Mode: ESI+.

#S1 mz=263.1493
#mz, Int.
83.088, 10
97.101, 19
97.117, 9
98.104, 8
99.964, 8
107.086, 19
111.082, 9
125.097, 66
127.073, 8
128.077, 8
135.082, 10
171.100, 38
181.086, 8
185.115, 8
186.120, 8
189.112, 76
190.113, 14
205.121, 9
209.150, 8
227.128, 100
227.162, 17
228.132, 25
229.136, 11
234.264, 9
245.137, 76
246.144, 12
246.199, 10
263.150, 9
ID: Likely formula C12H22O6 ([M+H]+, ion C12H23O6+). Class: Hydroxy acids and derivatives. tR 187 s.
Peak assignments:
- 97.101 C7H13+ (loss of C5H10O6)
- 107.086 C8H11+ (loss of C4H12O6)
- 125.097 C8H13O+ (loss of C4H10O5)
- 135.082 C9H11O+ (loss of C3H12O5)
- 171.100 C9H15O3+ (loss of C3H8O3)
- 181.086 C10H13O3+ (loss of C2H10O3)
- 185.115 C10H17O3+ (loss of C2H6O3)
- 189.112 C9H17O4+ (loss of C3H6O2)
- 227.128 C12H19O4+ (loss of 2 H2O)
- 245.137 C12H21O5+ (loss of H2O)
- 263.150 C12H23O6+ precursor

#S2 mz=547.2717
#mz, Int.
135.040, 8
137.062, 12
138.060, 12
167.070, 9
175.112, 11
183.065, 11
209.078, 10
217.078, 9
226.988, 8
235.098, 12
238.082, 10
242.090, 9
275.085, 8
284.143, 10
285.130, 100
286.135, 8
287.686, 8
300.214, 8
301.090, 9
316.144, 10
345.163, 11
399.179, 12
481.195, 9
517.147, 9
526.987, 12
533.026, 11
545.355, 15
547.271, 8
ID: Likely formula C12H22O6 ([2M+Na]+, ion C24H44NaO12+). Class: Hydroxy acids and derivatives. Another ion of the same compound would help confirm this. tR 187 s.
Peak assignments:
- 167.070 C9H11O3+
- 175.112 C12H15O+
- 183.065 C9H11O4+
- 209.078 C9H14NaO4+
- 235.098 C13H15O4+
- 285.130 C12H22NaO6+
- 301.090 C11H18NaO8+
- 547.271 C24H44NaO12+ precursor

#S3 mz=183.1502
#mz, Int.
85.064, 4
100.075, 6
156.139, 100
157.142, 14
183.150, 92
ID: Likely formula C10H18N2O ([M+H]+, ion C10H19N2O+). tR 204 s.
Peak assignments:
- 100.075 C5H10NO+ (loss of C5H9N)
- 156.139 C9H18NO+ (loss of HCN)
- 183.150 C10H19N2O+ precursor

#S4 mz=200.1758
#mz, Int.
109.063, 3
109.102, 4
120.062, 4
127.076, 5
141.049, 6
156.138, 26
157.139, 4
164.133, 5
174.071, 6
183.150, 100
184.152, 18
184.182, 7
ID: Composition C10H22N3O+; not identified further. tR 205 s.
Peak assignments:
- 156.138 C9H18NO+ (loss of CH4N2)
- 183.150 C10H19N2O+ (loss of NH3)
Ranked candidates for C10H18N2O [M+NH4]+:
- N-(1-cyano-2-methylpropyl)-2,2-dimethylpropanamide, CC(C)C(C#N)NC(=O)C(C)(C)C 0.15
- N-(2-cyanobutan-2-yl)-2,2-dimethylpropanamide, CCC(C)(C#N)NC(=O)C(C)(C)C 0.10
- N-(1-cyanobutyl)-2,2-dimethylpropanamide, CCCC(C#N)NC(=O)C(C)(C)C 0.06
- N-(1-cyano-2-methylpropyl)-3-methylbutanamide, CC(C)CC(=O)NC(C#N)C(C)C 0.05
- not listed 0.64

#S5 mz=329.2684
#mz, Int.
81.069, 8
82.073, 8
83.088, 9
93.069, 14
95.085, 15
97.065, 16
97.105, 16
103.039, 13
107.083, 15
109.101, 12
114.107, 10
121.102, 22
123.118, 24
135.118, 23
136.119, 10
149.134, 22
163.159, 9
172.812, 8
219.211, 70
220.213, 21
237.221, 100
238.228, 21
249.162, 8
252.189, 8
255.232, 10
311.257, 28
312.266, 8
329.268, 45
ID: Composition C19H37O4+; not identified further. tR 415 s.
Peak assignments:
- 81.069 C6H9+
- 93.069 C7H9+
- 95.085 C7H11+
- 97.065 C6H9O+
- 103.039 C4H7O3+
- 109.101 C8H13+
- 121.102 C9H13+
- 135.118 C10H15+ (loss of C9H22O4)
- 219.211 C16H27+ (loss of C3H10O4)
- 237.221 C16H29O+ (loss of C3H8O3)
- 255.232 C16H31O2+ (loss of C3H6O2)
- 311.257 C19H35O3+ (loss of H2O)
- 329.268 C19H37O4+ precursor

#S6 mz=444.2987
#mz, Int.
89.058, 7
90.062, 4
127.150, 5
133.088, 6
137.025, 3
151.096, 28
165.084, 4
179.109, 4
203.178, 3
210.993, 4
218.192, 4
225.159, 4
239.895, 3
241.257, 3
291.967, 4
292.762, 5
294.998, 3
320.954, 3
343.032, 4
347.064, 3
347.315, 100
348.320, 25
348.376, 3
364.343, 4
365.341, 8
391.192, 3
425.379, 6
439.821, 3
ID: Likely formula C20H42O7S ([M+NH4]+, ion C20H46NO7S+). Class: Organic sulfuric acids and derivatives. tR 425 s.
Peak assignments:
- 151.096 C6H15O4+
- 179.109 C8H19O2S+
- 347.315 C20H43O4+ (loss of H3NO3S)
Ranked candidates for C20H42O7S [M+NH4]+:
- 2-[2-(2-tetradecoxyethoxy)ethoxy]ethyl hydrogen sulfate, CCCCCCCCCCCCCCOCCOCCOCCOS(=O)(=O)O 0.50
- not listed 0.50

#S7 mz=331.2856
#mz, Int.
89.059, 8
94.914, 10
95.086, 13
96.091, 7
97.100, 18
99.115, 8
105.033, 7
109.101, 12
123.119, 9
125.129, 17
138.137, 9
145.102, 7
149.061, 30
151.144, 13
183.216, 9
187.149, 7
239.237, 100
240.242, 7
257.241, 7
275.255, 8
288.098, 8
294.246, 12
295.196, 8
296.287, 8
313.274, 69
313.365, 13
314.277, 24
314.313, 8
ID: Composition C19H39O4+; not identified further. tR 441 s.
Peak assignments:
- 95.086 C7H11+
- 97.100 C7H13+
- 99.115 C7H15+
- 109.101 C8H13+
- 145.102 C11H13+ (loss of C8H26O4)
- 239.237 C16H31O+ (loss of C3H8O3)
- 275.255 C16H35O3+ (loss of C3H4O)
- 313.274 C19H37O3+ (loss of H2O)

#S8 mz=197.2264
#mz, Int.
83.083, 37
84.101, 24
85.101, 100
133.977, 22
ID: Composition C14H29+; not identified further. tR 450 s.
Peak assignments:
- 85.101 C6H13+ (loss of C8H16)

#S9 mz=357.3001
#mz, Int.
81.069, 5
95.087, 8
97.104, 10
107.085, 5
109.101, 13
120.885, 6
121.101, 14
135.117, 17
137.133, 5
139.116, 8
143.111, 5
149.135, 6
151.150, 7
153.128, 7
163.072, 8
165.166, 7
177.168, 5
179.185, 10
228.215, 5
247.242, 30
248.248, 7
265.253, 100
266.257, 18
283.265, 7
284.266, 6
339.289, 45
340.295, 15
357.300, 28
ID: Level 3: C21H40O4 | [M+H]+ | MG 18:1 or isomer. (monoacylglycerol). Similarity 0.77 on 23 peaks. tR 456 s.
Peak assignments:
- 81.069 C6H9+
- 107.085 C8H11+
- 109.101 C8H13+
- 121.101 C9H13+
- 135.117 C10H15+
- 137.133 C10H17+
- 153.128 C10H17O+
- 247.242 C18H31+ (loss of C3H10O4)
- 265.253 C18H33O+ (loss of C3H8O3)
- 283.265 C18H35O2+ (loss of C3H6O2)
- 339.289 C21H39O3+ (loss of H2O)
- 357.300 C21H41O4+ precursor

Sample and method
Organism or sample type: Homo sapiens
Mass spectrometer: maXis
Study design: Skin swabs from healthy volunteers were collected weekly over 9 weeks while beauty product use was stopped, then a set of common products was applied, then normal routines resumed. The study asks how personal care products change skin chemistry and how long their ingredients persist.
Treatment: personal products resumed
Method: C18 positive ESI, maXis Q-TOF
Material: skin swab, Face
Time: week 9
Clinical group: healthy
Project: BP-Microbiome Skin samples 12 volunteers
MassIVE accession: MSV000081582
